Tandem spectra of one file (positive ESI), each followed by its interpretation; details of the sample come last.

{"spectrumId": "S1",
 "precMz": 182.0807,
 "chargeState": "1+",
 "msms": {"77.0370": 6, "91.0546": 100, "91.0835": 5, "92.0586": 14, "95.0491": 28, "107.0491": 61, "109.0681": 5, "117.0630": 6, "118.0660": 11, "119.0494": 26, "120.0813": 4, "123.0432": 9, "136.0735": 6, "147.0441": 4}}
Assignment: Ion formula C9H12NO3+; adduct and structure open. Likely class: Carboxylic acids and derivatives. Retention 23 s.
Assigned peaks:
147.0441 = C9H7O2+ (H2O + NH3 lost)
123.0432 = C7H7O2+ (C2H5NO lost)
120.0813 = C8H10N+ (CH2O3 lost)
119.0494 = C8H7O+ (CH5NO2 lost)
107.0491 = C7H7O+ (C2H5NO2 lost)
95.0491 = C6H7O+ (C3H5NO2 lost)
91.0546 = C7H7+ (C2H5NO3 lost)

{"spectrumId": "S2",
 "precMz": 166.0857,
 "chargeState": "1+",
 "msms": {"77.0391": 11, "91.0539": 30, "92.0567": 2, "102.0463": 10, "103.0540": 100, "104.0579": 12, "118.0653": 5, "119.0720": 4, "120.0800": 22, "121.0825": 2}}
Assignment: [M+H]+ of C9H11NO2. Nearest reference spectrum Phenylalanine, C(N)(Cc1ccccc1)C(=O)O; the fit is partial, so an isomer is as likely. Compound class: Carboxylic acids and derivatives. Retention 30 s.
Assigned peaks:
120.0800 = C8H10N+ (CH2O2 lost)
118.0653 = C8H8N+ (CH4O2 lost)
103.0540 = C8H7+ (CH5NO2 lost)
91.0539 = C7H7+ (C2H5NO2 lost)
77.0391 = C6H5+ (C3H7NO2 lost)

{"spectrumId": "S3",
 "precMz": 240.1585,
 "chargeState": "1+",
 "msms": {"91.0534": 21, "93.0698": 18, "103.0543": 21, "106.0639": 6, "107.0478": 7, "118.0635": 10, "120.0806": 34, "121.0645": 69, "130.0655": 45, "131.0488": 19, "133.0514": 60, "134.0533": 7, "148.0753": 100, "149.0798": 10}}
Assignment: Putatively Salbutamol (C13H21NO3, [M+H]+): CC(C)(C)NCC(O)c1ccc(O)c(CO)c1. Belongs to Benzenoids > Benzene and substituted derivatives. Retention 34 s.
Assigned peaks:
131.0488 = C9H7O+
130.0655 = C9H8N+
121.0645 = C8H9O+
120.0806 = C8H10N+
106.0639 = C7H8N+
103.0543 = C8H7+
93.0698 = C7H9+
91.0534 = C7H7+ benzyl/tropylium

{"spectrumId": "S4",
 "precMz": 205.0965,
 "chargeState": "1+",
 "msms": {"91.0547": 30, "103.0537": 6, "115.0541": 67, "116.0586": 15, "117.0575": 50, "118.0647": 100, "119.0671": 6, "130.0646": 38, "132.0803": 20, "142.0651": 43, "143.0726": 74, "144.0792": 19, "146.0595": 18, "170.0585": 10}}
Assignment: Tryptophan, C11H12N2O2, [M+H]+, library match (level 2). SMILES NC(Cc1c[nH]c2ccccc12)C(=O)O. Class: Indoles and derivatives. Retention 35 s.
Assigned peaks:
170.0585 = C11H8NO+ (H2O + NH3 lost)
146.0595 = C9H8NO+ (C2H5NO lost)
143.0726 = C10H9N+•
142.0651 = C10H8N+ (CH5NO2 lost)
132.0803 = C9H10N+ (C2H3NO2 lost)
130.0646 = C9H8N+ indolylmethyl (quinolinium)
118.0647 = C8H8N+ (C3H5NO2 lost)
117.0575 = C8H7N+•
115.0541 = C9H7+ (C2H6N2O2 lost)
103.0537 = C8H7+
91.0547 = C7H7+

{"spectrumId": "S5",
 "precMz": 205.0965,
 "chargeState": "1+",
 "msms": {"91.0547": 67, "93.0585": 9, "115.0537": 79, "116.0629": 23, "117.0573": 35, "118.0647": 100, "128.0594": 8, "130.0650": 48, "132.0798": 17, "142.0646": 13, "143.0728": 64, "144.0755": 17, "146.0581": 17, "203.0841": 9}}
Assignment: C11H13N2O2+; most likely C11H12N2O2 as [M+H]+. No structure assigned. Retention 71 s.
Structure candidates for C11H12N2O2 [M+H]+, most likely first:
0.30 Tryptophan, NC(Cc1c[nH]c2ccccc12)C(=O)O
0.70 other
Assigned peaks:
143.0728 = C10H9N+•
142.0646 = C10H8N+ (CH5NO2 lost)
132.0798 = C9H10N+ (C2H3NO2 lost)
130.0650 = C9H8N+ (C2H5NO2 lost)
118.0647 = C8H8N+ (C3H5NO2 lost)
117.0573 = C8H7N+•
115.0537 = C9H7+ (C2H6N2O2 lost)
91.0547 = C7H7+

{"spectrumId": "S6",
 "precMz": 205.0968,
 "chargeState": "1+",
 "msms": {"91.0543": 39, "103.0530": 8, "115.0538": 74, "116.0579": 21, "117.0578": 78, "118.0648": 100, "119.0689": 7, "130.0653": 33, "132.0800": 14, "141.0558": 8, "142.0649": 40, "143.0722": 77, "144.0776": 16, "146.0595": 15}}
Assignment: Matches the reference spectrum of Tryptophan. Formula C11H12N2O2, ion [M+H]+, structure NC(Cc1c[nH]c2ccccc12)C(=O)O. Retention 160 s.
Assigned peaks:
146.0595 = C9H8NO+ (C2H5NO lost)
143.0722 = C10H9N+•
142.0649 = C10H8N+ (CH5NO2 lost)
132.0800 = C9H10N+ (C2H3NO2 lost)
130.0653 = C9H8N+ indolylmethyl (quinolinium)
118.0648 = C8H8N+ (C3H5NO2 lost)
117.0578 = C8H7N+•
115.0538 = C9H7+ (C2H6N2O2 lost)
103.0530 = C8H7+
91.0543 = C7H7+

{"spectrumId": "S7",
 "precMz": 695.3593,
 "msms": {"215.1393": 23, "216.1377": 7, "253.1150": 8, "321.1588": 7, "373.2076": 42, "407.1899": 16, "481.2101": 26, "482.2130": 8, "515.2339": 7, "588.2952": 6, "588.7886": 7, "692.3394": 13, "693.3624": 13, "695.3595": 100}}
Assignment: Not annotated. Retention 187 s.

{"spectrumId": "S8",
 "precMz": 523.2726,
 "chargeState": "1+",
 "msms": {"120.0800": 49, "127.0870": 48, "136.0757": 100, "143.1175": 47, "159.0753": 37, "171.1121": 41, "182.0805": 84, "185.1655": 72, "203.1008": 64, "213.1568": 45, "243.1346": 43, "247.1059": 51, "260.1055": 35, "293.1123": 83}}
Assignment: C25H39N4O8+; most likely C25H38N4O8 as [M+H]+. No structure assigned. Likely class: Polypeptides. Retention 197 s.
Assigned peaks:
293.1123 = C14H17N2O5+
260.1055 = C18H14NO+
182.0805 = C9H12NO3+
171.1121 = C8H15N2O2+
159.0753 = C6H11N2O3+
143.1175 = C7H15N2O+
136.0757 = C8H10NO+
127.0870 = C6H11N2O+
120.0800 = C8H10N+

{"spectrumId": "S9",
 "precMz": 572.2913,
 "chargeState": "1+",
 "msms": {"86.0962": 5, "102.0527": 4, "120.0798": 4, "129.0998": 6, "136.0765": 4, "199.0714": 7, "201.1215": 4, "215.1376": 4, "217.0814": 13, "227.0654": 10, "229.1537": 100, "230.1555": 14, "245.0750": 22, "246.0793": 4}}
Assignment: Ion formula C25H42N5O10+; adduct and structure open. Retention 199 s.
Assigned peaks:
245.0750 = C7H11N5O5+•
229.1537 = C11H21N2O3+
227.0654 = C9H11N2O5+
217.0814 = C8H13N2O5+
199.0714 = C8H11N2O4+
86.0962 = C5H12N+

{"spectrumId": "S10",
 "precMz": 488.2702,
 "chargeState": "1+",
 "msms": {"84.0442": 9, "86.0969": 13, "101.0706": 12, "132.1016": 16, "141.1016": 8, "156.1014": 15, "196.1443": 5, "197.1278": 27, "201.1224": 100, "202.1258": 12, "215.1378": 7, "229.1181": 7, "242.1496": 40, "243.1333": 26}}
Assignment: Ion formula C21H38N5O8+; adduct and structure open. Retention 215 s.
Assigned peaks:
243.1333 = C11H19N2O4+
242.1496 = C11H20N3O3+
229.1181 = C10H17N2O4+
215.1378 = C10H19N2O3+
201.1224 = C9H17N2O3+
197.1278 = C10H17N2O2+
196.1443 = C10H18N3O+
156.1014 = C8H14NO2+
141.1016 = C7H13N2O+
132.1016 = C6H14NO2+
101.0706 = C4H9N2O+
86.0969 = C5H12N+
84.0442 = C4H6NO+

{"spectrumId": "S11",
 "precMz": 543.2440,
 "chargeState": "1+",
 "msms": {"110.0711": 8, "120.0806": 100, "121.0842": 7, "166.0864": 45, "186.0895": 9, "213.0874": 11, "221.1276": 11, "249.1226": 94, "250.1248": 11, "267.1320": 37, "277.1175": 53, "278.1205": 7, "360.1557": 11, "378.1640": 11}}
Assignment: C27H35N4O8+; most likely C27H34N4O8 as [M+H]+. No structure assigned. Retention 221 s.
Structure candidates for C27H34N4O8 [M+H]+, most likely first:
0.16 CC(O)C(NC(=O)C(CCC(=O)O)NC(=O)C(N)Cc1ccccc1)C(=O)NC(Cc1ccccc1)C(=O)O (in silico)
0.84 other
Assigned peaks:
378.1640 = C18H24N3O6+
360.1557 = C20H24O6+•
277.1175 = C14H17N2O4+
249.1226 = C13H17N2O3+
221.1276 = C12H17N2O2+
166.0864 = C9H12NO2+
120.0806 = C8H10N+
110.0711 = C5H8N3+

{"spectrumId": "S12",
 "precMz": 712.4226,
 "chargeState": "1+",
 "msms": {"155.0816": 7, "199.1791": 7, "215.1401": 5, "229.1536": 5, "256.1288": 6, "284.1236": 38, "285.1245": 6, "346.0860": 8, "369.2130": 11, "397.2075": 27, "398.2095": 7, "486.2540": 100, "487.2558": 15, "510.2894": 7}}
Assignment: C33H58N7O10+; most likely C33H57N7O10 as [M+H]+. No structure assigned. Likely class: Carboxylic acids and derivatives. Retention 223 s.
Assigned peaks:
510.2894 = C24H40N5O7+
486.2540 = C21H36N5O8+
397.2075 = C18H29N4O6+
369.2130 = C17H29N4O5+
229.1536 = C11H21N2O3+
199.1791 = C11H23N2O+
155.0816 = C7H11N2O2+

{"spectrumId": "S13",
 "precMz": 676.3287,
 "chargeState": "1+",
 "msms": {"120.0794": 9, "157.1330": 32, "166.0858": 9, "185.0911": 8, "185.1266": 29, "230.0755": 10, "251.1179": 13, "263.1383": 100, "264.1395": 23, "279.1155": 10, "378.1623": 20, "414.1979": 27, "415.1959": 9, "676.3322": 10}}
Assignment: C31H46N7O10+; most likely C31H45N7O10 as [M+H]+. No structure assigned. Retention 226 s.
Assigned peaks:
676.3322 = C31H46N7O10+ (precursor)
414.1979 = C17H28N5O7+
279.1155 = C22H15+
263.1383 = C14H19N2O3+
251.1179 = C16H15N2O+
230.0755 = C8H12N3O5+
185.0911 = C8H13N2O3+
166.0858 = C9H12NO2+
157.1330 = C8H17N2O+
120.0794 = C8H10N+

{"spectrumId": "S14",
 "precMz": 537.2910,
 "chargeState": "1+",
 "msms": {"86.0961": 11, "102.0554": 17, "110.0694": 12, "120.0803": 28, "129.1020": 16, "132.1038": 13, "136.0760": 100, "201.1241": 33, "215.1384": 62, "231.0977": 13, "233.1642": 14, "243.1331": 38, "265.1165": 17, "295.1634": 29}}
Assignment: C26H41N4O8+; most likely C26H40N4O8 as [M+H]+. No structure assigned. Retention 228 s.
Assigned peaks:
295.1634 = C15H23N2O4+
265.1165 = C13H17N2O4+
243.1331 = C11H19N2O4+
233.1642 = C14H21N2O+
231.0977 = C9H15N2O5+
215.1384 = C10H19N2O3+
136.0760 = C8H10NO+
129.1020 = C6H13N2O+
120.0803 = C8H10N+
102.0554 = C4H8NO2+
86.0961 = C5H12N+

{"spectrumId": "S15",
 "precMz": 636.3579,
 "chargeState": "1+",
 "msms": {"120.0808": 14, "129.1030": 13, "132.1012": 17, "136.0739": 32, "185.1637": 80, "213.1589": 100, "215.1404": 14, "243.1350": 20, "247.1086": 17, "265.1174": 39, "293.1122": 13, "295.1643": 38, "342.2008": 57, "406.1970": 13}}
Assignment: C31H50N5O9+; most likely C31H49N5O9 as [M+H]+. No structure assigned. Retention 234 s.
Assigned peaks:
406.1970 = C20H28N3O6+
342.2008 = C16H28N3O5+
295.1643 = C15H23N2O4+
293.1122 = C14H17N2O5+
265.1174 = C13H17N2O4+
243.1350 = C14H17N3O+•
215.1404 = C13H17N3+•
213.1589 = C11H21N2O2+
185.1637 = C10H21N2O+
136.0739 = C6H8N4+•
132.1012 = C6H14NO2+
120.0808 = C8H10N+

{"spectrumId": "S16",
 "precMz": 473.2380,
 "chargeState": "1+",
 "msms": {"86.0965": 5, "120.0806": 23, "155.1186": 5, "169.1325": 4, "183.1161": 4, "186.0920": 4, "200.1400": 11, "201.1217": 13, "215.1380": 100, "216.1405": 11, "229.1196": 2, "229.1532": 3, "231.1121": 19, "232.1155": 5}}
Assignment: Ion formula C24H33N4O6+; adduct and structure open. Retention 242 s.
Assigned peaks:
231.1121 = C13H15N2O2+
215.1380 = C10H19N2O3+
169.1325 = C9H17N2O+
120.0806 = C8H10N+
86.0965 = C5H12N+

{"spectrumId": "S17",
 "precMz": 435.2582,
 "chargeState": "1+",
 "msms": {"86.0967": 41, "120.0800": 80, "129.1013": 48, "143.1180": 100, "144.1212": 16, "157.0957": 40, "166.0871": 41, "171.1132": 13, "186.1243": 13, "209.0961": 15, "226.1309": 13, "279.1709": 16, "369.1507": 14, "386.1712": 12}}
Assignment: C22H35N4O5+; most likely C22H34N4O5 as [M+H]+. No structure assigned. Likely class: Polypeptides. Retention 242 s.
Assigned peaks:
226.1309 = C11H18N2O3+•
209.0961 = C15H13O+
171.1132 = C8H15N2O2+
157.0957 = C7H13N2O2+
143.1180 = C7H15N2O+
129.1013 = C6H13N2O+
120.0800 = C8H10N+
86.0967 = C5H12N+

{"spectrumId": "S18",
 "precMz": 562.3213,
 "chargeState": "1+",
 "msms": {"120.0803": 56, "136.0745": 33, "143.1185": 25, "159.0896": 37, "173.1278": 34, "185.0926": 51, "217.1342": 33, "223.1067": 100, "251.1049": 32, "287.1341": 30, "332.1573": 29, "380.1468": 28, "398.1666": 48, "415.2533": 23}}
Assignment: C28H44N5O7+; most likely C28H43N5O7 as [M+H]+. No structure assigned. Likely class: Polypeptides. Retention 242 s.
Structure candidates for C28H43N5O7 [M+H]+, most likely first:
0.07 CC(C)CC(NC(=O)C(CO)NC(=O)C1CCCN1C(=O)C(N)Cc1ccccc1)C(=O)NC(C(=O)O)C(C)C (in silico)
0.03 CCC(C)C(NC(=O)C(CO)NC(=O)C1CCCN1C(=O)C(N)Cc1ccccc1)C(=O)NC(C(=O)O)C(C)C (in silico)
0.90 other
Assigned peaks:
415.2533 = C19H35N4O6+
398.1666 = C16H24N5O7+
332.1573 = C14H24N2O7+•
287.1341 = C11H19N4O5+
251.1049 = C15H13N3O+•
223.1067 = C11H15N2O3+
173.1278 = C8H17N2O2+
136.0745 = C8H10NO+
120.0803 = C8H10N+

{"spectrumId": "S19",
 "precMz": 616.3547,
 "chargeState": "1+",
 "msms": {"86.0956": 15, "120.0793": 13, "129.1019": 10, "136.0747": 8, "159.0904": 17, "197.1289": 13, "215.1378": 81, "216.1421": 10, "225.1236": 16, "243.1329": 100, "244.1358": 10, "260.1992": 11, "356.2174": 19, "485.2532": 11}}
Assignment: C28H50N5O10+; most likely C28H49N5O10 as [M+H]+. No structure assigned. Retention 246 s.
Assigned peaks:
356.2174 = C17H30N3O5+
260.1992 = C17H26NO+
243.1329 = C11H19N2O4+
225.1236 = C11H17N2O3+
215.1378 = C10H19N2O3+
159.0904 = C10H11N2+
136.0747 = C8H10NO+
129.1019 = C6H13N2O+
86.0956 = C5H12N+

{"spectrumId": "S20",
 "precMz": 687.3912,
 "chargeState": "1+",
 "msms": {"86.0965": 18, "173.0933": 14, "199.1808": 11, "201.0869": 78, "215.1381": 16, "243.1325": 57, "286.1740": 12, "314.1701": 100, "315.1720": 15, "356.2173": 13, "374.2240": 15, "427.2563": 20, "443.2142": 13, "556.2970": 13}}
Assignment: C31H55N6O11+; most likely C31H54N6O11 as [M+H]+. No structure assigned. Retention 249 s.
Assigned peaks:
556.2970 = C25H42N5O9+
443.2142 = C21H33NO9+•
427.2563 = C22H37NO7+•
374.2240 = C12H32N5O8+
356.2173 = C17H30N3O5+
314.1701 = C14H24N3O5+
286.1740 = C11H22N6O3+•
243.1325 = C11H19N2O4+
215.1381 = C10H19N2O3+
199.1808 = C11H23N2O+
173.0933 = C10H11N3+•
86.0965 = C5H12N+

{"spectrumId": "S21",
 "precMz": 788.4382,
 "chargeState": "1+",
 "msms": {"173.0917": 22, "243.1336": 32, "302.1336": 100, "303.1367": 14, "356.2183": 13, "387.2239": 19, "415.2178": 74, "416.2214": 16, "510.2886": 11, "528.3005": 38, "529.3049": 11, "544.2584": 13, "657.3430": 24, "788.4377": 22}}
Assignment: C35H62N7O13+; most likely C35H61N7O13 as [M+H]+. No structure assigned. Likely class: Carboxylic acids and derivatives. Retention 250 s.
Assigned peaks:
788.4377 = C35H62N7O13+ (precursor)
657.3430 = C29H49N6O11+
544.2584 = C23H38N5O10+
510.2886 = C23H44NO11+
415.2178 = C18H31N4O7+
356.2183 = C18H26N7O+
302.1336 = C12H20N3O6+
173.0917 = C7H13N2O3+

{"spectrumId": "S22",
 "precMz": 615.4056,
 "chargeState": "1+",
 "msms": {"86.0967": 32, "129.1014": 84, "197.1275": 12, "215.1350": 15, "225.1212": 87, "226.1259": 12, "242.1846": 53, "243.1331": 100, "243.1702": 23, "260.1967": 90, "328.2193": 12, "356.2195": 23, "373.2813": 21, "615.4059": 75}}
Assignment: C29H55N6O8+; most likely C29H54N6O8 as [M+H]+. No structure assigned. Retention 250 s.
Assigned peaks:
615.4059 = C29H55N6O8+ (precursor)
260.1967 = C12H26N3O3+
243.1702 = C12H23N2O3+
243.1331 = C11H19N2O4+
225.1212 = C9H15N5O2+•
197.1275 = C10H17N2O2+
129.1014 = C6H13N2O+
86.0967 = C5H12N+

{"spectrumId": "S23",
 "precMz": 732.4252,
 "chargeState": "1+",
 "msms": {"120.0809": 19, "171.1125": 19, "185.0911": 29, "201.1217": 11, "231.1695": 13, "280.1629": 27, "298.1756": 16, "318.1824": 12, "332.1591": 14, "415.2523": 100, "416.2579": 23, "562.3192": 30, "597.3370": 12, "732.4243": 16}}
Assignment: C36H58N7O9+; most likely C36H57N7O9 as [M+H]+. No structure assigned. Retention 252 s.
Assigned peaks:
732.4243 = C36H58N7O9+ (precursor)
597.3370 = C31H45N6O6+
562.3192 = C23H44N7O9+
332.1591 = C17H22N3O4+
231.1695 = C11H23N2O3+
185.0911 = C8H13N2O3+
171.1125 = C8H15N2O2+
120.0809 = C8H10N+

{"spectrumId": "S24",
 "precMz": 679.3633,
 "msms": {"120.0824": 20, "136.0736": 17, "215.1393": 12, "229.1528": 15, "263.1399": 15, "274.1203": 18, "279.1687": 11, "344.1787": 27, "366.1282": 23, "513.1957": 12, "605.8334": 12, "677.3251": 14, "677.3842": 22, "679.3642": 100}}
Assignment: Unknown. Retention 254 s.

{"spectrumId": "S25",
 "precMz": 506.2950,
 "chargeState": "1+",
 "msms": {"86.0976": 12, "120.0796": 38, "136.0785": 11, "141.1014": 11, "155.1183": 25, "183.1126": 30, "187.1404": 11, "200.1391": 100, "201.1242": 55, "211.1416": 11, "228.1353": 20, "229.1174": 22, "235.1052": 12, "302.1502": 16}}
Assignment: C25H40N5O6+; most likely C25H39N5O6 as [M+H]+. No structure assigned. Retention 255 s.
Assigned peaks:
302.1502 = C18H22O4+•
229.1174 = C10H17N2O4+
211.1416 = C9H17N5O+•
200.1391 = C9H18N3O2+
183.1126 = C9H15N2O2+
155.1183 = C8H15N2O+
141.1014 = C7H13N2O+
120.0796 = C8H10N+

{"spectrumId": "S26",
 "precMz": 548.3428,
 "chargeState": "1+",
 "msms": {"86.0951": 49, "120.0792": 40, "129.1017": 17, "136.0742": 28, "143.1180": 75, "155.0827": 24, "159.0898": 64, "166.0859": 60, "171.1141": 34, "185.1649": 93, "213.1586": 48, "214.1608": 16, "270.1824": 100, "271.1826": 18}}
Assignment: C28H46N5O6+; most likely C28H45N5O6 as [M+H]+. No structure assigned. Likely class: Polypeptides. Retention 256 s.
Assigned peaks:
213.1586 = C11H21N2O2+
185.1649 = C10H21N2O+
166.0859 = C9H12NO2+
143.1180 = C7H15N2O+
136.0742 = C6H8N4+•
129.1017 = C6H13N2O+

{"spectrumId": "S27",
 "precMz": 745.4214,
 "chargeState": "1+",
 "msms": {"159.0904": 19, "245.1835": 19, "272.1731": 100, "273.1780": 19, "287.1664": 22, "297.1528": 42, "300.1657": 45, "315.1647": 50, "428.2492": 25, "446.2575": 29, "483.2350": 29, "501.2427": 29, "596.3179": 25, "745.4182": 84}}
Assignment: C36H57N8O9+; most likely C36H56N8O9 as [M+H]+. No structure assigned. Likely class: Polypeptides. Retention 260 s.
Assigned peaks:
745.4182 = C36H57N8O9+ (precursor)
596.3179 = C30H42N7O6+
501.2427 = C24H33N6O6+
446.2575 = C17H34N8O6+•
428.2492 = C19H34N5O6+
300.1657 = C12H22N5O4+
297.1528 = C12H25O8+
287.1664 = C7H23N6O6+
159.0904 = C10H11N2+

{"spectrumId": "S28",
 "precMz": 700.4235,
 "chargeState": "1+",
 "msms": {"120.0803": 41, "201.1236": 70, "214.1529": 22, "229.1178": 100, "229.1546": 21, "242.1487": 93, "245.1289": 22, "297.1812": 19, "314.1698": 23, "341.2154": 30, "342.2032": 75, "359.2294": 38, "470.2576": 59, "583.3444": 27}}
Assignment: Ion formula C32H58N7O10+; adduct and structure open. Retention 267 s.
Assigned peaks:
342.2032 = C17H24N7O+
341.2154 = C15H33O8+
314.1698 = C14H24N3O5+
297.1812 = C16H21N6+
242.1487 = C11H20N3O3+
229.1546 = C11H21N2O3+
229.1178 = C10H17N2O4+
201.1236 = C9H17N2O3+
120.0803 = C8H10N+

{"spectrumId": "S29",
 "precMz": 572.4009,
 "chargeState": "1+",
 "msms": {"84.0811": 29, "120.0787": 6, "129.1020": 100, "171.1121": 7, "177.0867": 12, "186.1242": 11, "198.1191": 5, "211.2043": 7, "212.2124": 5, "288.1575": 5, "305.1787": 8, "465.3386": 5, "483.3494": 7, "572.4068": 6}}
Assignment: C28H54N5O7+; most likely C28H53N5O7 as [M+H]+. No structure assigned. Likely class: Polypeptides. Retention 347 s.
Structure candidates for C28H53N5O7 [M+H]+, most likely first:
0.12 CCCCCCCCCCCCCC(=O)NCC(=O)NC(CCCCN)C(=O)NC(CO)C(=O)NC(C)C(=O)O (in silico)
0.88 other
Assigned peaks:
572.4068 = C28H54N5O7+ (precursor)
212.2124 = C12H26N3+
211.2043 = C14H27O+
177.0867 = C6H13N2O4+
171.1121 = C8H15N2O2+
129.1020 = C6H13N2O+
84.0811 = C5H10N+

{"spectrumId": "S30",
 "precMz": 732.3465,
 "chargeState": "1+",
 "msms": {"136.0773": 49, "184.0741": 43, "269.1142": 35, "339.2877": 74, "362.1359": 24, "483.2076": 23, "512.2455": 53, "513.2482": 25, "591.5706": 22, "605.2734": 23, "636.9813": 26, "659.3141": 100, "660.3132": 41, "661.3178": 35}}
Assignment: Ion C39H45F3N7O4+; neutral C39H44F3N7O4, RDBE 20; structure open. Retention 349 s.
Assigned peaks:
661.3178 = C35H41F2N7O4+•
660.3132 = C37H41F3N5O3+ (C2H4N2O lost)
659.3141 = C36H41F2N6O4+ (C3H4FN lost)
136.0773 = C5H11FNO2+

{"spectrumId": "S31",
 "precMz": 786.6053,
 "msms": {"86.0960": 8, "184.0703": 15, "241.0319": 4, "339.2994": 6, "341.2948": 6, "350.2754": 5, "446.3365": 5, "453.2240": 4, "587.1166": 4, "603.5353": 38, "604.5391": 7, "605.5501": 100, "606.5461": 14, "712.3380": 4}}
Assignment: Not annotated. Retention 354 s.

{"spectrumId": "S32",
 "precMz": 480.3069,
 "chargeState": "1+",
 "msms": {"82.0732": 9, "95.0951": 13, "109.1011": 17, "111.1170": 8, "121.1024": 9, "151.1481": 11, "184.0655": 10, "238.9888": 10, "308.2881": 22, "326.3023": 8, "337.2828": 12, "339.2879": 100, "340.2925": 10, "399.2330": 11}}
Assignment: LPE 18:1, C23H46NO7P, [M+H]+; lysophosphatidylethanolamine by its class-specific fragments. Retention 365 s.
Assigned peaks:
339.2879 = C21H39O3+
151.1481 = C11H19+
111.1170 = C8H15+
109.1011 = C8H13+

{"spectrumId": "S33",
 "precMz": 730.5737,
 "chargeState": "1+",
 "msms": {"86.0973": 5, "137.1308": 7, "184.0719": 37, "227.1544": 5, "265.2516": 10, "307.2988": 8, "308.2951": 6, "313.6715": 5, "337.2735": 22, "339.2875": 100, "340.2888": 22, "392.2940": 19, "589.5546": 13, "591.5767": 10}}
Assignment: Ion formula C41H81NO7P+; adduct and structure open. Likely class: Glycerophospholipids. Retention 380 s.
Assigned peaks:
589.5546 = C39H73O3+
392.2940 = C27H38NO+
339.2875 = C21H39O3+
337.2735 = C21H37O3+
307.2988 = C21H39O+
265.2516 = C18H33O+

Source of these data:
Organism or sample type: Homo sapiens
Acquired on: maXis
Sample: extract: ethyl acetate and methanol; clinical group: cystic fibrosis; method: Bruker maXis Impact II, C18 reversed-phase LC-MS/MS; material: sputum
Study: Longitudinal CF Sputum Samples
Tags: Cystic Fibrosis
MassIVE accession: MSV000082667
